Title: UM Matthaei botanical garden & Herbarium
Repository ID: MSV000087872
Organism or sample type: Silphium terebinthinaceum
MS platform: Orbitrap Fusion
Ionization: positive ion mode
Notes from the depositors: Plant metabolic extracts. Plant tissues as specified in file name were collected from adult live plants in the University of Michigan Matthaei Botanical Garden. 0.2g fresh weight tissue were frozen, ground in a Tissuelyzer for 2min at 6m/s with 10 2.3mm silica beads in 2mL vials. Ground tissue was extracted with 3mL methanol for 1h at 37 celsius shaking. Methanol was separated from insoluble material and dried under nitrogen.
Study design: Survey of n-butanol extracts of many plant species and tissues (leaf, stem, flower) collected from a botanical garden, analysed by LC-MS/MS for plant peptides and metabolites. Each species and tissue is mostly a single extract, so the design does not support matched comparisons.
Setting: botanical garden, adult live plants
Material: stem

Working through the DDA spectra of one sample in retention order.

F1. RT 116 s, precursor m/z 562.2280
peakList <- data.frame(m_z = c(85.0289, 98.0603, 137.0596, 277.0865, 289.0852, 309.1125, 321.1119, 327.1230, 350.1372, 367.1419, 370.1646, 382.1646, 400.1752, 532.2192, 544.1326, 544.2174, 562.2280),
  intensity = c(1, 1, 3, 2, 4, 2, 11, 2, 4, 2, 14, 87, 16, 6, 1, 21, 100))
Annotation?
Ion formula C28H36NO11+; adduct and structure open.
Assigned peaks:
- 289.0852: C19H13O3+
- 321.1119: C20H17O4+
- 370.1646: C21H24NO5+
- 382.1646: C22H24NO5+
- 400.1752: C22H26NO6+
- 532.2192: C27H34NO10+
- 544.2174: C28H34NO10+
- 562.2280: C28H36NO11+ (precursor)

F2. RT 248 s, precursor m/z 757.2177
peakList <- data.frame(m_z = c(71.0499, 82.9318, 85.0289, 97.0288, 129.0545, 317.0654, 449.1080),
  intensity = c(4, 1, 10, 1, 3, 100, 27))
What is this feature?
Ion formula C33H41O20+; adduct and structure open. Class: Flavonoids.
Assigned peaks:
- 71.0499: C4H7O+
- 85.0289: C4H5O2+
- 317.0654: C16H13O7+
- 449.1080: C21H21O11+

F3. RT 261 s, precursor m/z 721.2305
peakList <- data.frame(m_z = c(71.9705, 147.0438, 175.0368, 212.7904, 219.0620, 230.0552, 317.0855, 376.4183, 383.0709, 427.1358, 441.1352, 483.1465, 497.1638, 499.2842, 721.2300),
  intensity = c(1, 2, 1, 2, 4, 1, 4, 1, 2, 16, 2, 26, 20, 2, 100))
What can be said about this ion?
Likely formula C32H42O17 ([M+Na]+, ion C32H42NaO17+).
Assigned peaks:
- 147.0438: C9H7O2+
- 175.0368: C8H8NaO3+
- 219.0620: C10H12NaO4+
- 427.1358: C21H24NaO8+
- 441.1352: C18H26NaO11+
- 483.1465: C20H28NaO12+
- 721.2300: C32H42NaO17+ (precursor)

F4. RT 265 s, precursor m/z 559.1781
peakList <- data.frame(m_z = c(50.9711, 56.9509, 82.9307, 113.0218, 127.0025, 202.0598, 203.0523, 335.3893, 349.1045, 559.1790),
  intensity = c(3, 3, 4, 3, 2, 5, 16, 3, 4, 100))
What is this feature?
Likely formula C26H32O12 ([M+Na]+, ion C26H32NaO12+).
Assigned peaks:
- 113.0218: C3H6NaO3+
- 127.0025: C5H3O4+
- 202.0598: C10H11NaO3+•
- 203.0523: C6H12NaO6+
- 349.1045: C19H18NaO5+
- 559.1790: C26H32NaO12+ (precursor)

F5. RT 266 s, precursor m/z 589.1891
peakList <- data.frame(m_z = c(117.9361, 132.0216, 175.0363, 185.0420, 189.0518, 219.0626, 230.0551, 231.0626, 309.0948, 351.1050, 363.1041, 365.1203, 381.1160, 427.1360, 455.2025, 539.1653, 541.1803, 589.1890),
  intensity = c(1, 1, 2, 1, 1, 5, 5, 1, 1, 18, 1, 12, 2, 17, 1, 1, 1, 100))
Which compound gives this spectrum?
Likely formula C27H34O13 ([M+Na]+, ion C27H34NaO13+). Class: Lignan glycosides.
Assigned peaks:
- 175.0363: C8H8NaO3+
- 185.0420: C6H10NaO5+
- 189.0518: C9H10NaO3+
- 219.0626: C10H12NaO4+
- 230.0551: C11H11NaO4+•
- 231.0626: C11H12NaO4+
- 309.0948: C13H18NaO7+
- 351.1050: C15H20NaO8+
- 363.1041: C16H20NaO8+
- 365.1203: C16H22NaO8+
- 381.1160: C16H22NaO9+
- 427.1360: C21H24NaO8+
- 589.1890: C27H34NaO13+ (precursor)

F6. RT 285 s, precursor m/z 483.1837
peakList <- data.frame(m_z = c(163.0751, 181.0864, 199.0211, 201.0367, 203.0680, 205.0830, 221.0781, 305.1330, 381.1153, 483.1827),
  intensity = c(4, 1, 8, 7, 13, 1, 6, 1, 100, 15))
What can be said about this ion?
Likely formula C21H32O11 ([M+Na]+, ion C21H32NaO11+). Class: Prenol lipids.
Assigned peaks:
- 199.0211: C6H8NaO6+
- 201.0367: C6H10NaO6+
- 203.0680: C10H12NaO3+
- 221.0781: C10H14NaO4+
- 381.1153: C16H22NaO9+
- 483.1827: C21H32NaO11+ (precursor)
Chance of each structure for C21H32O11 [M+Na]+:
- CC(C)CC(=O)OC1OC=C(COC2OC(CO)C(O)C(=O)C2O)C2CC(O)C(C)(O)C12 (in silico) 8%
- CC(C)CC(=O)OC1OC=C(COC2OC(CO)C(O)C(=O)C2O)C2CC(O)C(CO)C12 (in silico) 4%
- CC(C)CC(=O)OC1OC=C(COC2OC(CO)C(O)C(=O)C2O)C2CCC(O)(CO)C12 (in silico) 4%
- none of these 84%

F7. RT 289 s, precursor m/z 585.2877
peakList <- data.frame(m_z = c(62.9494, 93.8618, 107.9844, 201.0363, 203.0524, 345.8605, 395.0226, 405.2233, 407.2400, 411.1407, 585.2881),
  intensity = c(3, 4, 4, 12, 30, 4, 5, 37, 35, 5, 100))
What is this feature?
Likely formula C27H46O12 ([M+Na]+, ion C27H46NaO12+). Class: Prenol lipids.
Assigned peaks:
- 201.0363: C6H10NaO6+
- 203.0524: C6H12NaO6+
- 405.2233: C21H34NaO6+
- 407.2400: C21H36NaO6+
- 585.2881: C27H46NaO12+ (precursor)

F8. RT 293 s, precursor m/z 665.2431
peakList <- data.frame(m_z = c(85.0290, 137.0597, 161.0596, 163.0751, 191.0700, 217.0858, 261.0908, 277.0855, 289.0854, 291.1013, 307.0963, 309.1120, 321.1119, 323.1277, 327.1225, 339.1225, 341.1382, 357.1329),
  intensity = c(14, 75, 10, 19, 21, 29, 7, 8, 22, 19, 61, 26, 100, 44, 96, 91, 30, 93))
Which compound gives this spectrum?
Ion formula C32H41O15+; adduct and structure open.
Assigned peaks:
- 85.0290: C4H5O2+
- 137.0597: C8H9O2+
- 161.0596: C10H9O2+
- 163.0751: C10H11O2+
- 191.0700: C11H11O3+
- 217.0858: C13H13O3+
- 261.0908: C18H13O2+
- 277.0855: C18H13O3+
- 289.0854: C19H13O3+
- 291.1013: C19H15O3+
- 307.0963: C19H15O4+
- 309.1120: C19H17O4+
- 321.1119: C20H17O4+
- 323.1277: C20H19O4+
- 327.1225: C19H19O5+
- 339.1225: C20H19O5+
- 341.1382: C20H21O5+
- 357.1329: C20H21O6+
